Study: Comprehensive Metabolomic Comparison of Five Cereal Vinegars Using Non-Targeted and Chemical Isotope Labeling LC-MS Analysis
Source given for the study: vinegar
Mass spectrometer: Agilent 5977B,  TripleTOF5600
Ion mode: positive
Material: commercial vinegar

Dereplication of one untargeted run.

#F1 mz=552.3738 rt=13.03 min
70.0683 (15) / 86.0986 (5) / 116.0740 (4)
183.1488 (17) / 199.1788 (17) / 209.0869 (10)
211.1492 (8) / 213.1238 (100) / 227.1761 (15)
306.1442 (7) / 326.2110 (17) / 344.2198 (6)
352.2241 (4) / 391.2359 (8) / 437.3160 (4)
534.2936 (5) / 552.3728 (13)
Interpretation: Ion C28H50N5O6+, likely [M+H]+ of C28H49N5O6; structure open.
Peaks: 183.1488 C10H19N2O+; 209.0869 C5H13N4O5+; 211.1492 C16H19+; 213.1238 C10H17N2O3+; 227.1761 C12H23N2O2+; 306.1442 C15H20N3O4+; 326.2110 C18H30O5+•; 352.2241 C18H30N3O4+; 552.3728 C28H50N5O6+ precursor

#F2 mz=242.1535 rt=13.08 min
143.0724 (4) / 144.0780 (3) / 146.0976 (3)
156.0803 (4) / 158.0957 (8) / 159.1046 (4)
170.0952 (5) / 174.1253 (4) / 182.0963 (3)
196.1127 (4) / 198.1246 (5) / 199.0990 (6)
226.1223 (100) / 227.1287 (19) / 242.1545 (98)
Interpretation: Ion formula C16H20NO+; adduct and structure open.
Peaks: 156.0803 C11H10N+ (C5H10O lost); 158.0957 C11H12N+ (C5H8O lost); 170.0952 C12H12N+ (C4H8O lost); 196.1127 C14H14N+ (C2H6O lost); 226.1223 C15H16NO+ (CH4 lost); 242.1545 C16H20NO+ precursor

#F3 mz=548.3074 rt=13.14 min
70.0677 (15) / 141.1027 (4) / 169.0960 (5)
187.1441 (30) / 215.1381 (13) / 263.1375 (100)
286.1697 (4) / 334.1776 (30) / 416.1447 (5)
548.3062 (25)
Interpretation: Ion C27H42N5O7+, likely [M+H]+ of C27H41N5O7; structure open.
Structure candidates for C27H41N5O7 [M+H]+, most likely first: 0.05 CCC(C)C(NC(=O)C(N)C(C)O)C(=O)NC(C)C(=O)N1CCCC1C(=O)NC(Cc1ccccc1)C(=O)O (in silico); 0.05 CC(C)CC(NC(=O)C(N)C(C)O)C(=O)NC(C)C(=O)N1CCCC1C(=O)NC(Cc1ccccc1)C(=O)O (in silico); 0.90 none of these
Peaks: 141.1027 C7H13N2O+; 187.1441 C9H19N2O2+; 215.1381 C10H19N2O3+; 548.3062 C27H42N5O7+ precursor

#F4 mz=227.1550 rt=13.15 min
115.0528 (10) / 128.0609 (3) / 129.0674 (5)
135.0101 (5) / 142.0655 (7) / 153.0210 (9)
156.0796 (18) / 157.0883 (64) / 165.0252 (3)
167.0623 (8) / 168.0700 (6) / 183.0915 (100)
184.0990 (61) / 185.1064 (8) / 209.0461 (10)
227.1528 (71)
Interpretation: Ion C15H19N2+, likely [M+H]+ of C15H18N2; structure open.
Peaks: 142.0655 C10H8N+ (C5H11N lost); 156.0796 C11H10N+ (C4H9N lost); 157.0883 C11H11N+•; 183.0915 C12H11N2+ (C3H8 lost); 184.0990 C12H12N2+•; 185.1064 C12H13N2+ (C3H6 lost); 227.1528 C15H19N2+ precursor

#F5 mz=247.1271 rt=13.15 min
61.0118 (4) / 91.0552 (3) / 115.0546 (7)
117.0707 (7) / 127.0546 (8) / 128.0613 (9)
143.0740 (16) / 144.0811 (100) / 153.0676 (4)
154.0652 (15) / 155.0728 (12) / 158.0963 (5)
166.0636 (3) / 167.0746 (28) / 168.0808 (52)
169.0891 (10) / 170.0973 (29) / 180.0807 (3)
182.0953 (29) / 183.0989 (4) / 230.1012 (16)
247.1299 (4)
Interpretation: Ion C14H19N2S+, likely [M+H]+ of C14H18N2S; structure open. Likely class: Harmala alkaloids.
Structure candidates for C14H18N2S [M+H]+, most likely first: 0.15 CSCCC1NCCc2c1[nH]c1ccccc21 (in silico); 0.85 none of these
Peaks: 61.0118 C2H5S+; 115.0546 C9H7+; 117.0707 C9H9+; 127.0546 C10H7+; 143.0740 C10H9N+•; 144.0811 C10H10N+; 154.0652 C11H8N+ (C3H11NS lost); 155.0728 C11H9N+•; 158.0963 C11H12N+ (C3H7NS lost); 168.0808 C12H10N+ (C2H9NS lost); 169.0891 C12H11N+•; 170.0973 C12H12N+ (C2H7NS lost); 182.0953 C13H12N+ (CH7NS lost); 230.1012 C14H16NS+ (NH3 lost)

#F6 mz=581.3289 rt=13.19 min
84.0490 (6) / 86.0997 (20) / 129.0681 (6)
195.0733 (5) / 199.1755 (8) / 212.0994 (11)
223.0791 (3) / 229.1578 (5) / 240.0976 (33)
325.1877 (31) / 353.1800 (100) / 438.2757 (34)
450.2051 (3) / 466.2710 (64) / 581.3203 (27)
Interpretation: Ion C27H45N6O8+, likely [M+H]+ of C27H44N6O8; structure open.
Peaks: 195.0733 C4H11N4O5+; 229.1578 C16H21O+; 240.0976 C10H14N3O4+; 438.2757 C26H36N3O3+

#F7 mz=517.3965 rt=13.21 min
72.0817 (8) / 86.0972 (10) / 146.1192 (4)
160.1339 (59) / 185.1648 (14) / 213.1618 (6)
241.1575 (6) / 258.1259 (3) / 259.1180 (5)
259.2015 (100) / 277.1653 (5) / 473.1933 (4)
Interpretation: Ion formula C26H53N4O6+; adduct and structure open. Likely class: Carboxylic acids and derivatives.
Peaks: 72.0817 C4H10N+; 86.0972 C5H12N+; 160.1339 C8H18NO2+; 185.1648 C10H21N2O+; 259.2015 C13H27N2O3+

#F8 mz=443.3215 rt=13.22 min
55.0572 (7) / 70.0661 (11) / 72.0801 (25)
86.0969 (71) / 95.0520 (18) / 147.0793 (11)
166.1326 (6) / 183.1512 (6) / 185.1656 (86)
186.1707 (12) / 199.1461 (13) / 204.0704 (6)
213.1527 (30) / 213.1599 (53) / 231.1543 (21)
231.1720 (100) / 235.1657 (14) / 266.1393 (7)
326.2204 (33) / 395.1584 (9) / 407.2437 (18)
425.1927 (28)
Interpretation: Ion C22H43N4O5+, likely [M+H]+ of C22H42N4O5; structure open. Likely class: Polypeptides.
Structure candidates for C22H42N4O5 [M+H]+, most likely first: 0.11 CC(C)CC(NC(=O)C(NC(=O)C(CC(C)C)NC(=O)C(N)C(C)C)C(C)C)C(=O)O; 0.89 none of these
Peaks: 70.0661 C4H8N+; 72.0801 C4H10N+; 86.0969 C5H12N+; 185.1656 C10H21N2O+; 213.1527 C15H19N+•; 213.1599 C11H21N2O2+; 231.1720 C11H23N2O3+; 235.1657 C10H23N2O4+

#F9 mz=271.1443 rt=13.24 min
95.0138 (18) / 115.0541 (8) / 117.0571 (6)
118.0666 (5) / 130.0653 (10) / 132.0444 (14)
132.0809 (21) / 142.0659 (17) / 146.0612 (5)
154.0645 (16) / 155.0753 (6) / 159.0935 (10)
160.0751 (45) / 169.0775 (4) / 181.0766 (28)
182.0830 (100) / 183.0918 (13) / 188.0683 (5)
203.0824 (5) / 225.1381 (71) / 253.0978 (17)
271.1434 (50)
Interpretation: Ion C16H19N2O2+, likely [M+H]+ of C16H18N2O2; structure open.
Peaks: 95.0138 C5H3O2+; 115.0541 C9H7+; 130.0653 C9H8N+; 132.0444 C8H6NO+; 132.0809 C9H10N+; 142.0659 C10H8N+; 146.0612 C9H8NO+; 154.0645 C11H8N+; 160.0751 C10H10NO+; 181.0766 C12H9N2+ (C4H10O2 lost); 182.0830 C12H10N2+•; 183.0918 C12H11N2+ (C4H8O2 lost); 203.0824 C11H11N2O2+ (C5H8 lost); 225.1381 C15H17N2+ (CH2O2 lost); 271.1434 C16H19N2O2+ precursor

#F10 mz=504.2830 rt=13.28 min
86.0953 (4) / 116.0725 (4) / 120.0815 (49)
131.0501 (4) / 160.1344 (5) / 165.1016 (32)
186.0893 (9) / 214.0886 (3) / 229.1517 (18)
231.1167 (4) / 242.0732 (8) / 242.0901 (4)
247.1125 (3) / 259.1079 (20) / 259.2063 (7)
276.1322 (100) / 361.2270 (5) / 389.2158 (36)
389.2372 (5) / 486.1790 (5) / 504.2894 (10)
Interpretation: Ion C25H38N5O6+, likely [M+H]+ of C25H37N5O6; structure open.
Peaks: 86.0953 C5H12N+; 120.0815 C8H10N+; 160.1344 C8H18NO2+; 165.1016 C9H13N2O+; 259.1079 C14H15N2O3+; 259.2063 C18H27O+; 361.2270 C24H29N2O+; 389.2158 C20H29N4O4+; 389.2372 C17H33N4O6+

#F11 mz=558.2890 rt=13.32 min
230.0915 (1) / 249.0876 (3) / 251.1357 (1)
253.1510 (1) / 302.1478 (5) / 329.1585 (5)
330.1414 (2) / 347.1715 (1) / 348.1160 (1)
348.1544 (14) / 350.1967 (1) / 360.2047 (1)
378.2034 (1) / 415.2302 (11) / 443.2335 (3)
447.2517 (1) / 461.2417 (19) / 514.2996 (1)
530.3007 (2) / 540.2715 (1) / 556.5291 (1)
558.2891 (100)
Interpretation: Ion C26H41N5NaO7+, likely [M+Na]+ of C26H41N5O7; structure open.
Structure candidates for C26H41N5O7 [M+Na]+, most likely first: 0.07 CCC(C)C(NC(=O)C(NC(=O)C1CCCN1C(=O)C1CCC(=O)N1)C(C)C)C(=O)N1CCCC1C(=O)O (in silico); 0.04 CC(C)CC(NC(=O)C(NC(=O)C1CCCN1C(=O)C1CCC(=O)N1)C(C)C)C(=O)N1CCCC1C(=O)O (in silico); 0.89 none of these
Peaks: 348.1160 C14H19N3NaO6+; 415.2302 C20H32N4NaO4+; 447.2517 C24H35N2O6+; 461.2417 C23H33N4O6+ (C3H8NNaO lost); 514.2996 C25H41N5NaO5+ (CO2 lost); 558.2891 C26H41N5NaO7+ precursor

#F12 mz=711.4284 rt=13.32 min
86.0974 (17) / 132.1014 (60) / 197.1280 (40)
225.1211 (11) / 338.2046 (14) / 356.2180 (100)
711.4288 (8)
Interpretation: Ion formula C34H59N6O10+; adduct and structure open.
Peaks: 86.0974 C5H12N+; 132.1014 C6H14NO2+; 197.1280 C10H17N2O2+; 338.2046 C12H28N5O6+; 356.2180 C17H30N3O5+; 711.4288 C34H59N6O10+ precursor

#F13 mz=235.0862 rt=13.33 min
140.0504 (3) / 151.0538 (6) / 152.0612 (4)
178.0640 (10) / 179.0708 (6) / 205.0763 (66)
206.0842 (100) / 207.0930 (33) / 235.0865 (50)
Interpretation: Ion C15H11N2O+, likely [M+H]+ of C15H10N2O; structure open.
Structure candidates for C15H10N2O [M+H]+, most likely first: 0.08 1-(furan-3-yl)-9H-pyrido[3,4-b]indole, c1ccc2c(c1)[nH]c1c(-c3ccoc3)nccc12; 0.04 2,10-dihydropyrrolo[2,3-a]carbazole-3-carbaldehyde, O=CC1=c2ccc3c([nH]c4ccccc43)c2=NC1; 0.04 1-(furan-2-yl)-9H-pyrido[3,4-b]indole, c1coc(-c2nccc3c2[nH]c2ccccc23)c1; 0.84 none of these
Peaks: 151.0538 C12H7+ (C3H4N2O lost); 178.0640 C13H8N+ (C2H3NO lost); 205.0763 C14H9N2+ (CH2O lost); 206.0842 C14H10N2+•; 207.0930 C14H11N2+ (CO lost); 235.0865 C15H11N2O+ precursor

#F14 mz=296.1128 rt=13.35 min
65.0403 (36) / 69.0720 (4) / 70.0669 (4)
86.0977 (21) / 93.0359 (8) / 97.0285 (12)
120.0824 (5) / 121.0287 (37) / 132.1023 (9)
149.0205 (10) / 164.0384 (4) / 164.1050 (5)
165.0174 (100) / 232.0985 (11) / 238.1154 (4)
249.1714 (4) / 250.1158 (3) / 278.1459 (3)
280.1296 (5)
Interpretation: Ion C14H18NO6+, likely [M+H]+ of C14H17NO6; structure open.
Peaks: 86.0977 C5H12N+; 97.0285 C5H5O2+; 121.0287 C7H5O2+; 132.1023 C6H14NO2+; 165.0174 C8H5O4+; 232.0985 C13H14NO3+ (CH2O2 + H2O lost)

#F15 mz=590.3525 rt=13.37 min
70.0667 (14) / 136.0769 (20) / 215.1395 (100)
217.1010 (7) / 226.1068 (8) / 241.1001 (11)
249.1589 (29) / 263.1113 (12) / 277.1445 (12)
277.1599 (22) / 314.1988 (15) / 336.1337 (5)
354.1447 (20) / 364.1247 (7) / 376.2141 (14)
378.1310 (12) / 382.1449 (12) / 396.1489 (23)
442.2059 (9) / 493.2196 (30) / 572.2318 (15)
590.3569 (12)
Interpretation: Unassigned.

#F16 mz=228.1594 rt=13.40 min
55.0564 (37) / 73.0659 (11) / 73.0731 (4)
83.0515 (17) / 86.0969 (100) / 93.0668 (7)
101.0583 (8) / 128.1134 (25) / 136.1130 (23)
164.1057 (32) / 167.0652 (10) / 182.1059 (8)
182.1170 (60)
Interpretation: Ion formula C12H22NO3+; adduct and structure open.
Peaks: 73.0659 C4H9O+; 86.0969 C5H12N+; 136.1130 C9H14N+ (C3H8O3 lost); 182.1170 C10H16NO2+ (C2H6O lost)

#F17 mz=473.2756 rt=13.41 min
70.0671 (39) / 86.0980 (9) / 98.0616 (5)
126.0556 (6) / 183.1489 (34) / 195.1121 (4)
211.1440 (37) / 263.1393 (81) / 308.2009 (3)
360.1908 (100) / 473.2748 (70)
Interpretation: Ion C25H37N4O5+, likely [M+H]+ of C25H36N4O5; structure open. Likely class: Polypeptides.
Structure candidates for C25H36N4O5 [M+H]+, most likely first: 0.06 CCC(C)C(N)C(=O)N1CCCC1C(=O)N1CCCC1C(=O)NC(Cc1ccccc1)C(=O)O (in silico); 0.05 CC(C)CC(N)C(=O)N1CCCC1C(=O)N1CCCC1C(=O)NC(Cc1ccccc1)C(=O)O (in silico); 0.89 none of these
Peaks: 126.0556 C6H8NO2+; 183.1489 C10H19N2O+; 211.1440 C11H19N2O2+; 263.1393 C14H19N2O3+; 360.1908 C19H26N3O4+; 473.2748 C25H37N4O5+ precursor

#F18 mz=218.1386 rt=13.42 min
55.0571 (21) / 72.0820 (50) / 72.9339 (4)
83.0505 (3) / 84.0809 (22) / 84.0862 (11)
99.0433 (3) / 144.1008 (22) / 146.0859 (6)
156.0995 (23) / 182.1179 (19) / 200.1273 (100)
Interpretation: Ion formula C10H20NO4+; adduct and structure open.
Peaks: 72.0820 C4H10N+; 84.0809 C5H10N+; 144.1008 C7H14NO2+ (C3H6O2 lost); 182.1179 C10H16NO2+ (2 H2O lost); 200.1273 C10H18NO3+ (H2O lost)

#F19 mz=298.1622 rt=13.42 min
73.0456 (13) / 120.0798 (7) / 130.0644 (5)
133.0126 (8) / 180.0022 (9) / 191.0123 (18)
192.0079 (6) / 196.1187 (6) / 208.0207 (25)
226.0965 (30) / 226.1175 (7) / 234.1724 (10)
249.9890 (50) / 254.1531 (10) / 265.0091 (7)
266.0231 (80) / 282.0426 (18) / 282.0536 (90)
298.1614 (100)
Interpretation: No confident match or formula.

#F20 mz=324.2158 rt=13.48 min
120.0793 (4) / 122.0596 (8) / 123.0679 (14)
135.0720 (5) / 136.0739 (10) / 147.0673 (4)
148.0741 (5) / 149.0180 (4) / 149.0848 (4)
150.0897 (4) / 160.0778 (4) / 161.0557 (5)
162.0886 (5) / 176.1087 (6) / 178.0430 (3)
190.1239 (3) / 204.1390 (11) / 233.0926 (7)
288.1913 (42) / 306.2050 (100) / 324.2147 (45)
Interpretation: Ion C18H30NO4+, likely [M+H]+ of C18H29NO4; structure open.
Peaks: 122.0596 C7H8NO+; 123.0679 C7H9NO+•; 204.1390 C13H18NO+; 306.2050 C18H28NO3+ (H2O lost); 324.2147 C18H30NO4+ precursor

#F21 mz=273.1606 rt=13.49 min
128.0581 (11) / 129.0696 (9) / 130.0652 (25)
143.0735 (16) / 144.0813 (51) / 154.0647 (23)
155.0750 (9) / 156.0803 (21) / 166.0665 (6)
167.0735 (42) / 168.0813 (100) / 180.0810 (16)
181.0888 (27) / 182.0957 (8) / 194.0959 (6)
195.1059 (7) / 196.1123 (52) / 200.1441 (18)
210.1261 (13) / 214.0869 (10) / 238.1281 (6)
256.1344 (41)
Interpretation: Level 3: related to the [M+H]+ ion of Spiro[cyclohexane-1,1'-[1H]pyrido[3,4-b]indole], 2',3',4',9'-tetrahydro-, c1ccc2c3c([nH]c2c1)C1(CCCCC1)NCC3, with +O2 (+31.9898 Da). Formula C16H20N2O2, [M+H]+. The link is tentative.
Peaks: 129.0696 C10H9+; 130.0652 C9H8N+; 143.0735 C10H9N+•; 144.0813 C10H10N+; 154.0647 C11H8N+; 156.0803 C11H10N+; 167.0735 C12H9N+•; 168.0813 C12H10N+; 180.0810 C13H10N+ (C3H11NO2 lost); 181.0888 C13H11N+•; 182.0957 C13H12N+ (C3H9NO2 lost); 194.0959 C14H12N+ (C2H9NO2 lost); 196.1123 C14H14N+ (C2H7NO2 lost); 214.0869 C13H12NO2+ (C3H9N lost); 256.1344 C16H18NO2+ (NH3 lost)

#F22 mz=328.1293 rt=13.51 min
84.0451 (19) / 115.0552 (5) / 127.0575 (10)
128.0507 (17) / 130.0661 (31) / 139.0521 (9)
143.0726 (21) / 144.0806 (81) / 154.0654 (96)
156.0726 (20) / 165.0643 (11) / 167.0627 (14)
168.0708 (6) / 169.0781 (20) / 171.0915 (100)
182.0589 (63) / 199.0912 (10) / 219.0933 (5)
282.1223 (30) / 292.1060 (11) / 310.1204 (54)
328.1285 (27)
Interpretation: Ion C17H18N3O4+, likely [M+H]+ of C17H17N3O4; structure open.
Peaks: 84.0451 C4H6NO+; 115.0552 C9H7+; 128.0507 C9H6N+; 130.0661 C9H8N+; 143.0726 C10H9N+•; 144.0806 C10H10N+; 154.0654 C11H8N+; 171.0915 C11H11N2+; 182.0589 C12H8NO+; 219.0933 C15H11N2+; 282.1223 C16H16N3O2+ (CH2O2 lost); 292.1060 C17H14N3O2+ (2 H2O lost); 310.1204 C17H16N3O3+ (H2O lost); 328.1285 C17H18N3O4+ precursor

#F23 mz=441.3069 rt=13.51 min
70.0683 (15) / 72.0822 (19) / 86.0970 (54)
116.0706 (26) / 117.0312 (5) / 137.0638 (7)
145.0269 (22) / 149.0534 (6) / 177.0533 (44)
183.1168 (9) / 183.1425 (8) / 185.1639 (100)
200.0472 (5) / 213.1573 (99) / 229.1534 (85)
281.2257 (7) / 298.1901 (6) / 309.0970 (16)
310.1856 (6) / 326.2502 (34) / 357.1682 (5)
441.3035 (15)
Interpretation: Ion C22H41N4O5+, likely [M+H]+ of C22H40N4O5; structure open.
Peaks: 86.0970 C5H12N+; 116.0706 C5H10NO2+; 183.1168 C14H15+; 185.1639 C10H21N2O+; 229.1534 C11H21N2O3+; 441.3035 C22H41N4O5+ precursor

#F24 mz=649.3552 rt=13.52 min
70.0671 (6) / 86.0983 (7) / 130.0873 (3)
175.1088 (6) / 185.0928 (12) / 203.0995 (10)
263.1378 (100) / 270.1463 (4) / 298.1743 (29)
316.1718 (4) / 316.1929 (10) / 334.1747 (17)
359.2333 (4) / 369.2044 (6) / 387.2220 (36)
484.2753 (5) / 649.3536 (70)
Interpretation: Ion C31H49N6O9+, likely [M+H]+ of C31H48N6O9; structure open. Likely class: Polypeptides.
Structure candidates for C31H48N6O9 [M+H]+, most likely first: 0.11 CC(C)CC(NC(=O)C(NC(=O)C(N)C(C)O)C(C)O)C(=O)NC(C)C(=O)N1CCCC1C(=O)NC(Cc1ccccc1)C(=O)O (in silico); 0.89 none of these
Peaks: 175.1088 C7H15N2O3+; 185.0928 C8H13N2O3+; 484.2753 C22H38N5O7+; 649.3536 C31H49N6O9+ precursor

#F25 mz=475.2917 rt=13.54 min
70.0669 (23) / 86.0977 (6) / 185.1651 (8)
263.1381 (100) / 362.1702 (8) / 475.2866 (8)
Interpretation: Ion C25H39N4O5+, likely [M+H]+ of C25H38N4O5; structure open.
Peaks: 185.1651 C10H21N2O+; 263.1381 C14H19N2O3+; 362.1702 C18H24N3O5+; 475.2866 C25H39N4O5+ precursor
